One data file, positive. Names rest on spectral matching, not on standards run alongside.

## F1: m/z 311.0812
[92.050:0.24] = C6H6N+
[108.045:0.41] = C6H6NO+
[127.051:0.04]
[141.054:0.04]
[154.062:0.12] = C6H8N3O2+
[155.069:0.08] = C8H11O3+
[156.012:0.43] = C6H6NO2S+
[156.078:1.00] = C6H10N3O2+
[157.080:0.06]
[173.058:0.09]
[218.023:0.08] = C6H8N3O4S+ (loss of C6H7N)
[230.081:0.05]
[245.104:0.13] = C12H13N4O2+ (loss of H2O2S)
[311.082:0.18] = C12H15N4O4S+ (precursor)
The ion is C12H15N4O4S+. Class: Benzene and substituted derivatives. (p = 1.00). It comes off at 232 s.

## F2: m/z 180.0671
[77.039:0.16] = C6H5+
[91.056:0.07] = C7H7+ (loss of C2H3NO3)
[95.050:0.28] = C6H7O+ (loss of C3H3NO2)
[97.066:0.04] = C6H9O+ (loss of C3HNO2)
[105.035:1.00] = C7H5O+ (loss of C2H5NO2)
[106.038:0.05]
[134.097:0.04]
[134.944:0.03]
[136.077:0.04]
[156.976:0.07]
[158.973:0.04]
[170.967:0.04]
[174.987:0.24]
[176.983:0.08]
The ion is C9H10NO3+. Class: Benzene and substituted derivatives. (p = 1.00). It comes off at 91 s.

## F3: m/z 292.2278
[107.073:0.03]
[120.081:0.06] = C8H10N+
[133.091:0.03]
[163.137:0.06]
[176.145:0.05] = C12H18N+
[221.107:0.03]
[233.093:0.03]
[246.222:0.10] = C17H28N+ (loss of CH2O2)
[247.086:0.04]
[272.201:0.07]
[274.218:0.55] = C18H28NO+ (loss of H2O)
[275.221:0.11]
[290.212:0.15]
[292.228:1.00] = C18H30NO2+ (precursor)
C18H30NO2+; most likely C18H29NO2 as [M+H]+. No structure assigned. (p = 0.94). It comes off at 253 s.

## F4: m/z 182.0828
[91.055:1.00] = C7H7+ (loss of C2H5NO3)
[95.051:0.63] = C6H7O+ (loss of C3H5NO2)
[105.046:0.12]
[107.051:0.12] = C7H7O+ (loss of C2H5NO2)
[114.067:0.13]
[118.066:0.17] = C8H8N+ (loss of CH2O2 + H2O)
[119.049:0.75] = C8H7O+ (loss of CH5NO2)
[122.061:0.14]
[123.046:0.63] = C7H7O2+ (loss of C2H5NO)
[136.076:1.00] = C8H10NO+ (loss of CH2O2)
[137.081:0.12]
[147.044:0.12] = C9H7O2+ (loss of H2O + NH3)
[148.040:0.37]
[180.104:0.24]
Tentative: Tyrosine (C9H11NO3, [M+H]+), C(c1ccc(O)cc1)C(N)C(=O)O, or a close isomer. (Organic acids and derivatives / Carboxylic acids and derivatives). It comes off at 23 s.

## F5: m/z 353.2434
[177.139:0.01]
[209.071:0.02]
[289.228:0.08] = C18H29N2O+ (loss of CH2O2 + H2O)
[307.238:0.03] = C18H31N2O2+ (loss of CH2O2)
[317.222:0.22] = C19H29N2O2+ (loss of 2 H2O)
[318.225:0.05]
[333.204:0.03]
[335.233:0.69] = C19H31N2O3+ (loss of H2O)
[336.238:0.13]
[337.241:0.02]
[351.181:0.08]
[351.214:0.16]
[353.244:1.00] = C19H33N2O4+ (precursor)
C19H33N2O4+; most likely C19H32N2O4 as [M+H]+. No structure assigned. Class: Fatty Acyls. (p = 0.96). It comes off at 228 s.

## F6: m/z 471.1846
[185.043:0.04]
[203.053:0.04]
[234.087:0.28]
[235.090:0.09]
[236.096:0.03]
[259.081:0.09]
[263.097:0.04]
[283.155:0.07]
[440.160:0.05]
[441.173:0.08] = C19H30NaO10+ (loss of CH2O)
[469.136:0.04]
[469.173:0.04]
[469.209:0.05]
[471.184:1.00] = C20H32NaO11+ (precursor)
C20H32NaO11+; most likely C20H32O11 as [M+Na]+. No structure assigned. (p = 0.94). It comes off at 169 s.
Possible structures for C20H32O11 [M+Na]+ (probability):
  0.16 COc1cc(CCCO)cc(OC)c1OC(CO)COC1OC(CO)C(O)C(O)C1O (in silico)
  0.08 COc1cc(OC(CO)COC2OC(CO)C(O)C(O)C2O)c(OC)cc1CCCO
  0.76 none of these

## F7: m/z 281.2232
[151.124:0.04]
[152.132:0.14]
[165.140:0.07] = C10H17N2+
[235.218:0.19] = C15H27N2+ (loss of CH2O2)
[236.221:0.03]
[263.213:1.00] = C16H27N2O+ (loss of H2O)
[264.216:0.16]
[281.223:0.63] = C16H29N2O2+ (precursor)
C16H29N2O2+; most likely C16H28N2O2 as [M+H]+. No structure assigned. (p = 0.99). It comes off at 245 s.

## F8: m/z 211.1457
[81.046:0.13] = C4H5N2+
[82.053:0.18]
[84.961:0.08]
[95.061:0.17] = C5H7N2+
[105.035:0.15] = C7H5O+
[109.079:0.06]
[133.981:0.04]
[142.985:0.05]
[149.060:0.06]
[165.140:0.64] = C10H17N2+ (loss of CH2O2)
[166.145:0.07]
[193.135:1.00] = C11H17N2O+ (loss of H2O)
[194.137:0.06]
[211.145:0.09] = C11H19N2O2+ (precursor)
C11H19N2O2+; most likely C11H18N2O2 as [M+H]+. No structure assigned. Class: Fatty Acyls. (p = 0.97). It comes off at 119 s.
Possible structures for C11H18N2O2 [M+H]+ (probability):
  0.44 8-(1H-imidazol-5-yl)octanoic acid, O=C(O)CCCCCCCc1cnc[nH]1
  0.56 none of these

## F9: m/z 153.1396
[81.045:0.04] = C4H5N2+ (loss of C5H12)
[83.062:0.06] = C4H7N2+ (loss of C5H10)
[95.061:0.31] = C5H7N2+ (loss of C4H10)
[95.088:0.02]
[96.069:0.84]
[97.073:0.06]
[98.975:0.03]
[105.040:0.03]
[109.077:0.32] = C6H9N2+ (loss of C3H8)
[110.082:0.07]
[115.007:0.03]
[123.016:0.02]
[137.030:0.03]
[153.140:1.00] = C9H17N2+ (precursor)
The ion is C9H17N2+. (p = 1.00). It comes off at 181 s.

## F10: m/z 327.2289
[181.051:0.06]
[191.155:0.48] = C12H19N2+
[192.161:0.09]
[219.151:0.13]
[235.086:0.06]
[237.161:0.66] = C13H21N2O2+ (loss of C4H10O2)
[238.167:0.09]
[273.195:0.09] = C17H25N2O+ (loss of 3 H2O)
[291.207:0.74] = C17H27N2O2+ (loss of 2 H2O)
[292.211:0.12]
[309.219:1.00] = C17H29N2O3+ (loss of H2O)
[310.222:0.11]
[325.163:0.13]
[327.229:0.37] = C17H31N2O4+ (precursor)
C17H31N2O4+; most likely C17H30N2O4 as [M+H]+. No structure assigned. (p = 0.88). It comes off at 185 s.

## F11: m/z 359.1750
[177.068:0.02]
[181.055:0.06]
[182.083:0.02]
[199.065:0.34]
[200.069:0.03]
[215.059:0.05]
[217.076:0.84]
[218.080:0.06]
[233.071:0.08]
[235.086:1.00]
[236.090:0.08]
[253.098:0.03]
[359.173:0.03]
Unknown. It comes off at 183 s.

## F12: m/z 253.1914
[95.061:0.04] = C5H7N2+
[138.091:0.03]
[150.115:0.09]
[151.124:0.11] = C9H15N2+
[152.131:0.29]
[153.135:0.04]
[165.139:0.08] = C10H17N2+ (loss of C4H8O2)
[178.146:0.03]
[193.171:0.08] = C12H21N2+ (loss of C2H4O2)
[207.186:0.72] = C13H23N2+ (loss of CH2O2)
[208.189:0.08]
[235.181:1.00] = C14H23N2O+ (loss of H2O)
[236.185:0.10]
[253.192:0.44] = C14H25N2O2+ (precursor)
Best formula C14H24N2O2 as [M+H]+; not identified further. It comes off at 219 s.

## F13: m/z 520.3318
[87.045:0.04] = C4H7O2+
[89.060:0.64] = C4H9O2+
[133.087:1.00] = C6H13O3+
[134.090:0.08]
[177.113:0.41] = C8H17O4+
[178.117:0.03]
[221.139:0.09] = C10H21O5+
[265.164:0.04]
[267.158:0.04]
[291.121:0.05]
[503.305:0.20] = C22H47O12+ (loss of NH3)
[504.310:0.05]
[517.224:0.07]
[518.230:0.03]
C22H46O12, [M+NH4]+: undecaethylene glycol or an isomer (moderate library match). OCCOCCOCCOCCOCCOCCOCCOCCOCCOCCOCCO. Belongs to Organooxygen compounds. It comes off at 191 s.

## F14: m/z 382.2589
[179.130:0.03]
[262.217:0.05] = C17H28NO+
[290.212:0.60] = C18H28NO2+ (loss of C3H8O3)
[291.215:0.13]
[308.223:0.12] = C18H30NO3+ (loss of C3H6O2)
[309.226:0.03]
[364.248:0.02]
[382.259:1.00] = C21H36NO5+ (precursor)
C21H36NO5+; most likely C21H35NO5 as [M+H]+. No structure assigned. (p = 0.88). It comes off at 242 s.

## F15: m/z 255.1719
[107.061:0.08] = C6H7N2+
[108.069:0.20]
[121.077:0.10] = C7H9N2+
[126.079:0.03]
[191.156:0.47] = C12H19N2+ (loss of CH2O2 + H2O)
[192.159:0.05]
[209.165:0.04] = C12H21N2O+ (loss of CH2O2)
[219.151:1.00] = C13H19N2O+ (loss of 2 H2O)
[220.154:0.10]
[234.953:0.11]
[237.161:0.62] = C13H21N2O2+ (loss of H2O)
[238.164:0.06]
[252.961:0.03]
[255.172:0.65] = C13H23N2O3+ (precursor)
The ion is C13H23N2O3+. (p = 0.98). It comes off at 145 s.
Possible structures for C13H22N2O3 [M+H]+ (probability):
  0.11 O=C(O)CCCCCCCCC(O)c1cnc[nH]1 (in silico)
  0.89 none of these

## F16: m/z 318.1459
[137.060:0.06] = C8H9O2+
[146.061:0.05] = C9H8NO+
[149.061:0.03]
[163.064:0.02]
[178.088:0.12] = C10H12NO2+
[205.084:0.02]
[232.072:0.03]
[233.080:0.21] = C13H13O4+ (loss of C3H7N3)
[234.085:0.03]
[248.104:1.00] = C12H14N3O3+ (loss of C4H6O)
[249.107:0.13]
[300.136:0.04]
[318.145:0.16] = C16H20N3O4+ (precursor)
C16H20N3O4+; most likely C16H19N3O4 as [M+H]+. No structure assigned. (p = 0.97). It comes off at 166 s.

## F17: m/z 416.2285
[81.069:0.05] = C6H9+
[99.045:0.04] = C5H7O2+
[102.092:0.06] = C5H12NO+
[115.040:0.07] = C5H7O3+
[123.117:0.20] = C9H15+
[145.051:0.11] = C6H9O4+
[159.066:0.31] = C7H11O4+
[176.093:0.05] = C7H14NO4+
[202.109:0.32] = C9H16NO4+
[203.111:0.04]
[216.124:1.00] = C10H18NO4+
[217.127:0.12]
[242.141:0.06] = C12H20NO4+
[416.230:0.17] = C20H34NO8+ (precursor)
C20H34NO8+; most likely C20H33NO8 as [M+H]+. No structure assigned. (p = 0.97). It comes off at 175 s.
Possible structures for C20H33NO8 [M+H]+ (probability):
  0.17 COC(=O)CCC(=O)OCCN1C(C)(C)CC(OC(=O)CCC(=O)O)CC1(C)C (in silico)
  0.83 none of these

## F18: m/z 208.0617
[92.051:0.03]
[116.050:0.15] = C8H6N+ (loss of C2H4O4)
[120.954:0.02]
[134.061:0.19] = C8H8NO+ (loss of C2H2O3)
[138.964:0.05]
[144.045:0.26] = C9H6NO+ (loss of CH2O2 + H2O)
[145.048:0.03]
[148.041:0.07] = C8H6NO2+ (loss of C2H4O2)
[156.975:0.05]
[162.056:1.00] = C9H8NO2+ (loss of CH2O2)
[163.059:0.06]
[174.987:0.19]
[176.984:0.03]
[184.971:0.04]
C10H10NO4+; most likely C10H9NO4 as [M+H]+. No structure assigned. Class: Indoles and derivatives. (p = 0.97). It comes off at 88 s.
Possible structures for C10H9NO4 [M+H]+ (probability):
  0.14 2-(7-hydroxy-2-oxo-1,3-dihydroindol-3-yl)acetic acid, O=C(O)CC1C(=O)Nc2c(O)cccc21
  0.05 2-(6-hydroxy-2-oxo-1,3-dihydroindol-3-yl)acetic acid, O=C(O)CC1C(=O)Nc2cc(O)ccc21
  0.03 2-(5-hydroxy-2-oxo-1,3-dihydroindol-3-yl)acetic acid, O=C(O)CC1C(=O)Nc2ccc(O)cc21 (in silico)
  0.78 none of these

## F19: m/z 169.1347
[81.046:0.04] = C4H5N2+ (loss of C5H12O)
[82.064:0.03]
[84.961:0.37]
[93.045:0.03]
[94.054:0.18]
[95.061:0.28] = C5H7N2+ (loss of C4H10O)
[95.088:0.05]
[96.082:0.05] = C6H10N+ (loss of C3H7NO)
[102.970:0.05]
[110.098:0.03]
[124.113:0.03]
[151.124:1.00] = C9H15N2+ (loss of H2O)
[152.125:0.04]
[169.135:0.09] = C9H17N2O+ (precursor)
C9H17N2O+; most likely C9H16N2O as [M+H]+. No structure assigned. (p = 0.99). It comes off at 159 s.
Possible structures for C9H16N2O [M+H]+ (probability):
  0.49 (2-pentyl-1H-imidazol-5-yl)methanol, CCCCCc1ncc(CO)[nH]1
  0.08 (5-pentyl-1H-imidazol-2-yl)methanol, CCCCCc1cnc(CO)[nH]1
  0.03 [2-(3-methylbutyl)-1H-imidazol-5-yl]methanol, CC(C)CCc1ncc(CO)[nH]1
  0.40 none of these

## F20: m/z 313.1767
[105.035:0.43] = C7H5O+
[149.060:0.90] = C9H9O2+
[193.135:0.29] = C11H17N2O+
[211.146:0.39] = C11H19N2O2+
[217.076:0.21]
[231.150:0.40] = C14H19N2O+ (loss of CH6O4)
[235.146:0.22] = C13H19N2O2+ (loss of C2H6O3)
[243.054:0.26]
[249.161:0.59] = C14H21N2O2+ (loss of CH2O2 + H2O)
[253.154:0.21] = C13H21N2O3+ (loss of C2H4O2)
[259.145:1.00] = C15H19N2O2+ (loss of 3 H2O)
[261.067:0.26]
[277.157:0.49] = C15H21N2O3+ (loss of 2 H2O)
[313.177:0.85] = C15H25N2O5+ (precursor)
The ion is C15H25N2O5+. (p = 0.95). It comes off at 154 s.

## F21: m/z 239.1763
[109.077:0.05] = C6H9N2+
[110.084:0.25]
[123.092:0.09] = C7H11N2+
[124.100:0.03]
[152.132:0.03]
[193.171:0.17] = C12H21N2+ (loss of CH2O2)
[199.064:0.03]
[205.171:0.03]
[217.075:0.06]
[221.166:1.00] = C13H21N2O+ (loss of H2O)
[222.169:0.08]
[223.180:0.05]
[235.086:0.03]
[239.176:0.46] = C13H23N2O2+ (precursor)
C13H23N2O2+; most likely C13H22N2O2 as [M+H]+. No structure assigned. (p = 0.96). It comes off at 185 s.

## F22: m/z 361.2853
[134.098:0.08] = C9H12N+
[152.144:0.03]
[176.144:1.00] = C12H18N+
[177.148:0.13]
[178.124:0.03]
[180.103:0.18] = C10H14NO2+
[181.106:0.02]
[198.151:0.04] = C11H20NO2+
[333.254:0.15] = C20H33N2O2+ (loss of C2H4)
[334.256:0.02]
[344.259:0.27] = C22H34NO2+ (loss of NH3)
[345.262:0.05]
[359.237:0.02]
[361.283:0.03] = C22H37N2O2+ (precursor)
Tentative composition C22H37N2O2+. (p = 0.82). It comes off at 260 s.

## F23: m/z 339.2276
[249.196:0.12] = C15H25N2O+ (loss of C3H6O3)
[250.156:0.12]
[267.158:0.02]
[275.213:0.11] = C17H27N2O+ (loss of CH2O2 + H2O)
[276.217:0.02]
[293.222:0.04] = C17H29N2O2+ (loss of CH2O2)
[303.207:0.28] = C18H27N2O2+ (loss of 2 H2O)
[304.210:0.05]
[321.218:0.83] = C18H29N2O3+ (loss of H2O)
[322.220:0.14]
[337.106:0.04]
[337.160:0.03]
[337.207:0.02]
[339.228:1.00] = C18H31N2O4+ (precursor)
C18H31N2O4+; most likely C18H30N2O4 as [M+H]+. No structure assigned. (p = 0.86). It comes off at 217 s.

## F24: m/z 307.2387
[122.061:0.07] = C7H8NO+
[123.068:0.03]
[136.076:0.09] = C8H10NO+
[178.123:0.03]
[179.131:0.14]
[180.103:0.06] = C10H14NO2+
[180.137:0.02]
[192.139:0.06] = C12H18NO+
[206.154:0.02]
[262.218:0.17] = C17H28NO+ (loss of CH3NO)
[263.221:0.03]
[290.212:1.00] = C18H28NO2+ (loss of NH3)
[291.215:0.20]
[307.239:0.05] = C18H31N2O2+ (precursor)
The ion is C18H31N2O2+. (p = 1.00). It comes off at 250 s.

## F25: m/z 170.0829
[94.067:0.06] = C6H8N+ (loss of C2H4O3)
[95.060:0.05]
[108.081:0.07] = C7H10N+ (loss of CH2O3)
[110.059:0.07] = C6H8NO+ (loss of C2H4O2)
[112.040:0.77] = C5H6NO2+ (loss of C3H6O)
[122.100:0.05]
[124.041:0.08] = C6H6NO2+ (loss of C2H6O)
[126.056:0.10] = C6H8NO2+ (loss of C2H4O)
[126.093:0.09] = C7H12NO+ (loss of CO2)
[138.056:0.07] = C7H8NO2+ (loss of CH4O)
[139.064:0.07]
[140.035:1.00] = C6H6NO3+ (loss of C2H6)
[155.059:0.64]
[170.084:0.13]
C8H12NO3+; most likely C8H11NO3 as [M+H]+. No structure assigned. Class: Phenols. (p = 0.96). It comes off at 18 s.
Possible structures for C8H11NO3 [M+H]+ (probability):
  0.06 4-amino-2,5-dimethoxyphenol, COc1cc(O)c(OC)cc1N
  0.04 5-amino-2,4-dimethoxyphenol, COc1cc(OC)c(O)cc1N
  0.90 none of these

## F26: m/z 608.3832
[87.044:0.04] = C4H7O2+
[89.060:0.56] = C4H9O2+
[131.071:0.06]
[133.087:1.00] = C6H13O3+
[134.090:0.08]
[177.113:0.43] = C8H17O4+
[221.139:0.10] = C10H21O5+
[267.157:0.50]
[268.162:0.05]
[365.137:0.06]
[563.180:0.05]
[591.356:0.20]
[592.362:0.07]
[608.383:0.09] = C26H58NO14+ (precursor)
[M+NH4]+ of C26H54O14. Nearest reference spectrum HO-PEG13-OH, O(CCOCCOCCOCCO)CCOCCOCCOCCOCCOCCOCCOCCOCCO; the fit is partial, so an isomer is as likely. It comes off at 203 s.

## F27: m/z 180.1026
[91.054:0.12] = C7H7+ (loss of C3H7NO2)
[94.065:0.13] = C6H8N+ (loss of C4H6O2)
[106.066:0.46] = C7H8N+ (loss of C3H6O2)
[117.071:0.11] = C9H9+ (loss of CH5NO2)
[118.066:0.16] = C8H8N+ (loss of C2H6O2)
[119.073:0.24]
[120.082:0.59] = C8H10N+ (loss of C2H4O2)
[121.089:0.73]
[132.082:0.08] = C9H10N+ (loss of CH4O2)
[134.097:1.00] = C9H12N+ (loss of CH2O2)
[146.061:0.10] = C9H8NO+ (loss of CH6O)
[147.068:0.24]
[162.093:0.20] = C10H12NO+ (loss of H2O)
[178.160:0.22]
C10H14NO2+; most likely C10H13NO2 as [M+H]+. No structure assigned. (p = 0.90). It comes off at 219 s.

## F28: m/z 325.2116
[177.139:0.03] = C11H17N2+
[181.051:0.03]
[193.134:0.03] = C11H17N2O+
[247.086:0.03]
[261.196:0.13] = C16H25N2O+ (loss of CH2O2 + H2O)
[279.207:0.08] = C16H27N2O2+ (loss of CH2O2)
[289.192:0.34] = C17H25N2O2+ (loss of 2 H2O)
[290.195:0.06]
[301.133:0.03]
[307.202:0.84] = C17H27N2O3+ (loss of H2O)
[308.204:0.11]
[323.149:0.04]
[323.186:0.04]
[325.212:1.00] = C17H29N2O4+ (precursor)
C17H29N2O4+; most likely C17H28N2O4 as [M+H]+. No structure assigned. (p = 0.93). It comes off at 201 s.

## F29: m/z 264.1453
[87.033:0.11]
[128.109:0.12]
[131.058:0.24]
[160.103:0.06]
[163.002:0.06]
[182.119:0.17] = C10H16NO2+ (loss of CH6O4)
[189.103:0.09]
[190.074:0.06]
[200.129:1.00] = C10H18NO3+ (loss of CH2O2 + H2O)
[201.132:0.07]
[218.141:0.06] = C10H20NO4+ (loss of CH2O2)
[228.123:0.15] = C11H18NO4+ (loss of 2 H2O)
[246.135:0.10] = C11H20NO5+ (loss of H2O)
[262.109:0.09]
C11H22NO6+; most likely C11H21NO6 as [M+H]+. No structure assigned. Class: Carboxylic acids and derivatives. (p = 0.95). It comes off at 26 s.
Possible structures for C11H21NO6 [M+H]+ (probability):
  0.19 CC(C)CC(NCC(=O)C(O)C(O)CO)C(=O)O
  0.16 CC(C)CC(NCC1(O)OCC(O)C1O)C(=O)O (in silico)
  0.65 none of these

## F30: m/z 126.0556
[80.050:0.11] = C5H6N+ (loss of CH2O2)
[81.056:0.06]
[82.062:0.03]
[83.037:1.00]
[94.066:0.07]
[95.074:0.03]
[96.081:0.04]
[110.026:0.03]
[111.032:0.46]
[112.037:0.04]
[122.061:0.03]
[123.069:0.06]
[124.077:0.62]
[126.056:0.63] = C6H8NO2+ (precursor)
C6H8NO2+; most likely C6H7NO2 as [M+H]+. No structure assigned. (p = 0.96). It comes off at 23 s.

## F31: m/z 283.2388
[105.031:0.13]
[151.124:0.51] = C9H15N2+
[152.131:0.53]
[153.140:0.20] = C9H17N2+
[165.138:0.27] = C10H17N2+
[181.134:0.15] = C10H17N2O+
[193.171:0.19] = C12H21N2+ (loss of C4H10O2)
[237.198:0.27] = C14H25N2O+ (loss of C2H6O)
[247.219:0.43] = C16H27N2+ (loss of 2 H2O)
[263.212:0.52]
[265.228:1.00] = C16H29N2O+ (loss of H2O)
[281.176:0.25]
[281.223:0.38]
[283.238:0.54] = C16H31N2O2+ (precursor)
The ion is best explained as C16H31N2O2+. It comes off at 257 s.

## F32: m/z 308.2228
[122.060:0.05] = C7H8NO+
[123.068:0.03]
[136.076:0.06] = C8H10NO+
[137.083:0.02]
[178.124:0.02]
[179.131:0.11]
[180.135:0.01]
[192.139:0.04] = C12H18NO+
[206.155:0.02]
[262.217:0.12] = C17H28NO+ (loss of CH2O2)
[263.221:0.02]
[290.212:0.70] = C18H28NO2+ (loss of H2O)
[291.216:0.12]
[308.223:1.00] = C18H30NO3+ (precursor)
C18H30NO3+; most likely C18H29NO3 as [M+H]+. No structure assigned. Class: Pyridines and derivatives. (p = 1.00). It comes off at 251 s.

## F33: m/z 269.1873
[122.085:0.10]
[135.093:0.07] = C8H11N2+
[145.050:0.10]
[177.140:0.12] = C11H17N2+ (loss of C3H8O3)
[202.108:0.04]
[205.137:0.04]
[205.171:0.18] = C13H21N2+ (loss of CH2O2 + H2O)
[233.166:1.00] = C14H21N2O+ (loss of 2 H2O)
[234.169:0.14]
[249.160:0.05]
[251.177:0.63] = C14H23N2O2+ (loss of H2O)
[252.181:0.08]
[267.160:0.06]
[269.188:0.78] = C14H25N2O3+ (precursor)
Tentative composition C14H25N2O3+. (p = 0.60). It comes off at 162 s.

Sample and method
Source: Homo sapiens
Acquired on: impact
Study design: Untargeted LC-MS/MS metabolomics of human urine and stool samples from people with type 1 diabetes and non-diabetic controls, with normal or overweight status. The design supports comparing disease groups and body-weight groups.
Method: C18 RP-UHPLC, positive mode, Bruker Maxis Impact
Material: Urine
Dataset: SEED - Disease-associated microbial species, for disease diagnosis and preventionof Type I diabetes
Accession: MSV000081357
